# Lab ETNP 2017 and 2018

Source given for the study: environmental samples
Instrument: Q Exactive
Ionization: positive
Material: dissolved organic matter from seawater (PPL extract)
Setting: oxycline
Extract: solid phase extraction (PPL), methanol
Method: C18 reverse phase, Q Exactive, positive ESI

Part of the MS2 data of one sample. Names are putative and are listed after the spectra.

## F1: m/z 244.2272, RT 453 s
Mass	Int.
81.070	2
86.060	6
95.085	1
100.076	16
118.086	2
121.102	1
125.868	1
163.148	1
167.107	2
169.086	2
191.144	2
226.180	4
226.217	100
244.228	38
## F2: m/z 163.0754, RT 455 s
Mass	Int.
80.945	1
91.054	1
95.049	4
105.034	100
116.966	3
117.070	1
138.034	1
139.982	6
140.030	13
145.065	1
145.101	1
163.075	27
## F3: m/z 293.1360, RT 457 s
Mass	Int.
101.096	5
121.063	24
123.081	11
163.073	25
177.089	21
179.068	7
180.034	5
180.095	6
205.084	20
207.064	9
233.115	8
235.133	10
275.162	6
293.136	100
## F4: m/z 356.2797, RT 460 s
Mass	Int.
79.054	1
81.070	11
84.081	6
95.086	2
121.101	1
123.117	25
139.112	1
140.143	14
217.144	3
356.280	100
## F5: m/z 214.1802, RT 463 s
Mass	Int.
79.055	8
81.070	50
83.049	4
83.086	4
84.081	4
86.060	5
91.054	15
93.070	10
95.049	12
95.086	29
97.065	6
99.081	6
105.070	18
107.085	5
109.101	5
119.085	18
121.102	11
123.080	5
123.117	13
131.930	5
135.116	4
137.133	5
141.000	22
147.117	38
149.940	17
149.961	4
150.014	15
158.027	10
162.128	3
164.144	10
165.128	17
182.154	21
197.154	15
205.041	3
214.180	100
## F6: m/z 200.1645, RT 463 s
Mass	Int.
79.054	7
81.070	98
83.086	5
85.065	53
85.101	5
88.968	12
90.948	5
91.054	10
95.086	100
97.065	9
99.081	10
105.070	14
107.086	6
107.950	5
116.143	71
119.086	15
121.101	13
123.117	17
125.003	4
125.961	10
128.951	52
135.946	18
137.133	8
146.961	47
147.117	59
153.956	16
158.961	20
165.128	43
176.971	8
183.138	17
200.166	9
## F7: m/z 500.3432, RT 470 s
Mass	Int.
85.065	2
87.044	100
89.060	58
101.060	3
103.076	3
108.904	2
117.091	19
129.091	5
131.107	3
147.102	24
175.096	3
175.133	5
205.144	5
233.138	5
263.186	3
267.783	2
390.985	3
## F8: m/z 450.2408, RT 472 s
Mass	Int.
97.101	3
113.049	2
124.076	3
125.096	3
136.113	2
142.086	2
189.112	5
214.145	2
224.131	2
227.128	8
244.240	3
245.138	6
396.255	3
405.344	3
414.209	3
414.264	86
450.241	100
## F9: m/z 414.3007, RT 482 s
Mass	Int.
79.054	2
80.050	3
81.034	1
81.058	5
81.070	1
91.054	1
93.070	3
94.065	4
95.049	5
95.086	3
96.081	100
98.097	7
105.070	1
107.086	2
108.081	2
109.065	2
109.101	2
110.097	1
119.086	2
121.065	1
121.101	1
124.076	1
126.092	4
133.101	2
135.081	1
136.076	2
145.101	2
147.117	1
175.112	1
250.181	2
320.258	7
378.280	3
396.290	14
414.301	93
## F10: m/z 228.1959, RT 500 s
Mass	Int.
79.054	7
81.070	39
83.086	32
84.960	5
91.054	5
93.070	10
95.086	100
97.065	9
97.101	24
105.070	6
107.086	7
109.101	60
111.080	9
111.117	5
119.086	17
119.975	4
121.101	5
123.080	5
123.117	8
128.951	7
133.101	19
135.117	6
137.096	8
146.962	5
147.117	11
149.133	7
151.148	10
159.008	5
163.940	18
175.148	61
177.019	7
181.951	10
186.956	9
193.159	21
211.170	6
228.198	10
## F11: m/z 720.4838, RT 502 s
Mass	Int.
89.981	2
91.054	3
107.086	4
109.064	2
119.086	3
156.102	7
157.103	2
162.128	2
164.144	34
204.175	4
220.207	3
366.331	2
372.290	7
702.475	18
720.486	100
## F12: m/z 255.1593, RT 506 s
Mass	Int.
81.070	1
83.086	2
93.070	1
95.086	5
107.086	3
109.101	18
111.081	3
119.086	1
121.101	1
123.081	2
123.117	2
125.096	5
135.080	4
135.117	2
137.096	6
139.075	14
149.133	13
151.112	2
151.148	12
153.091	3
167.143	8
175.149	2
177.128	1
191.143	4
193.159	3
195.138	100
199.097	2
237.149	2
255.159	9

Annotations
F1 (244.2272): Ion C14H30NO2+, likely [M+H]+ of C14H29NO2; structure open.
Peak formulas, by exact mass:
86.060 = C4H8NO+
100.076 = C5H10NO+
226.217 = C14H28NO+
244.228 = C14H30NO2+ (precursor)
F2 (163.0754): The ion is C10H11O2+.
Chance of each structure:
0.04 3-hydroxypropyl benzoate, O=C(OCCCO)c1ccccc1 as [M+H-H2O]+
0.04 Benzoylacetone, CC(=O)CC(=O)c1ccccc1 as [M+H]+
0.04 Allyl benzoate, C=CCOC(=O)c1ccccc1 as [M+H]+
0.88 something else
Peak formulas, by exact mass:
95.049 = C6H7O+
105.034 = C7H5O+
163.075 = C10H11O2+ (precursor)
F3 (293.1360): Ion C14H22NaO5+, likely [M+Na]+ of C14H22O5; structure open.
Peak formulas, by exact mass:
101.096 = C6H13O+
121.063 = C6H10NaO+
123.081 = C8H11O+
163.073 = C8H12NaO2+
177.089 = C9H14NaO2+
179.068 = C8H12NaO3+
205.084 = C10H14NaO3+
233.115 = C12H18NaO3+
235.133 = C14H19O3+
293.136 = C14H22NaO5+ (precursor)
F4 (356.2797): The ion is C20H38NO4+. Class: Fatty Acyls.
Peak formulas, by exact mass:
81.070 = C6H9+
84.081 = C5H10N+
95.086 = C7H11+
123.117 = C9H15+
139.112 = C9H15O+
140.143 = C9H18N+
217.144 = C11H21O4+
356.280 = C20H38NO4+ (precursor)
F5 (214.1802): Ion C12H24NO2+, likely [M+H]+ of C12H23NO2; structure open.
Peak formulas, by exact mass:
79.055 = C6H7+
81.070 = C6H9+
83.049 = C5H7O+
83.086 = C6H11+
84.081 = C5H10N+
86.060 = C4H8NO+
91.054 = C7H7+
93.070 = C7H9+
95.049 = C6H7O+
95.086 = C7H11+
97.065 = C6H9O+
99.081 = C6H11O+
105.070 = C8H9+
107.085 = C8H11+
109.101 = C8H13+
119.085 = C9H11+
121.102 = C9H13+
123.117 = C9H15+
135.116 = C10H15+
137.133 = C10H17+
147.117 = C11H15+
162.128 = C11H16N+
164.144 = C11H18N+
165.128 = C11H17O+
182.154 = C11H20NO+
197.154 = C12H21O2+
214.180 = C12H24NO2+ (precursor)
F6 (200.1645): The ion is C11H22NO2+.
Peak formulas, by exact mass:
79.054 = C6H7+
81.070 = C6H9+
83.086 = C6H11+
85.065 = C5H9O+
85.101 = C6H13+
91.054 = C7H7+
95.086 = C7H11+
97.065 = C6H9O+
99.081 = C6H11O+
105.070 = C8H9+
107.086 = C8H11+
116.143 = C7H18N+
119.086 = C9H11+
121.101 = C9H13+
123.117 = C9H15+
137.133 = C10H17+
147.117 = C11H15+
165.128 = C11H17O+
183.138 = C11H19O2+
200.166 = C11H22NO2+ (precursor)
F7 (500.3432): Ion C23H50NO10+, likely [M+NH4]+ of C23H46O10; structure open. Class: Organooxygen compounds.
Peak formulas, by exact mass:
87.044 = C4H7O2+
89.060 = C4H9O2+
117.091 = C6H13O2+
129.091 = C7H13O2+
147.102 = C7H15O3+
175.133 = C9H19O3+
205.144 = C10H21O4+
233.138 = C11H21O5+
F8 (450.2408): Unknown.
F9 (414.3007): The ion is C26H40NO3+.
Peak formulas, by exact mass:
95.049 = C6H7O+
96.081 = C6H10N+
98.097 = C6H12N+
320.258 = C20H34NO2+
396.290 = C26H38NO2+
414.301 = C26H40NO3+ (precursor)
F10 (228.1959): The ion is C13H26NO2+. Class: Fatty Acyls.
Peak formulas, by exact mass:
79.054 = C6H7+
81.070 = C6H9+
83.086 = C6H11+
91.054 = C7H7+
93.070 = C7H9+
95.086 = C7H11+
97.065 = C6H9O+
97.101 = C7H13+
105.070 = C8H9+
107.086 = C8H11+
109.101 = C8H13+
111.080 = C7H11O+
111.117 = C8H15+
119.086 = C9H11+
121.101 = C9H13+
123.080 = C8H11O+
123.117 = C9H15+
133.101 = C10H13+
135.117 = C10H15+
147.117 = C11H15+
149.133 = C11H17+
151.148 = C11H19+
175.148 = C13H19+
193.159 = C13H21O+
211.170 = C13H23O2+
228.198 = C13H26NO2+ (precursor)
F11 (720.4838): Ion C44H66NO7+, likely [M+H]+ of C44H65NO7; structure open. Class: Azepines.
Chance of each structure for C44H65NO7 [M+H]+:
0.48 C=C1CCCC2=NCC(C)C(C)CC23CCC(C2(C)C=C(C)C(=O)O2)=C(C)C3C=C(C)C(O)CC2OC3(CCC4(OC(CCC4(C)O)C1)O3)CC2C
0.52 something else
Peak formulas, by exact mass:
91.054 = C7H7+
107.086 = C8H11+
109.064 = C7H9O+
119.086 = C9H11+
156.102 = C8H14NO2+
162.128 = C11H16N+
164.144 = C11H18N+
204.175 = C14H22N+
372.290 = C24H38NO2+
702.475 = C44H64NO6+
720.486 = C44H66NO7+ (precursor)
F12 (255.1593): The ion is C14H23O4+.
Peak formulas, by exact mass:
95.086 = C7H11+
109.101 = C8H13+
125.096 = C8H13O+
137.096 = C9H13O+
139.075 = C8H11O2+
149.133 = C11H17+
151.148 = C11H19+
167.143 = C11H19O+
191.143 = C13H19O+
195.138 = C12H19O2+
255.159 = C14H23O4+ (precursor)
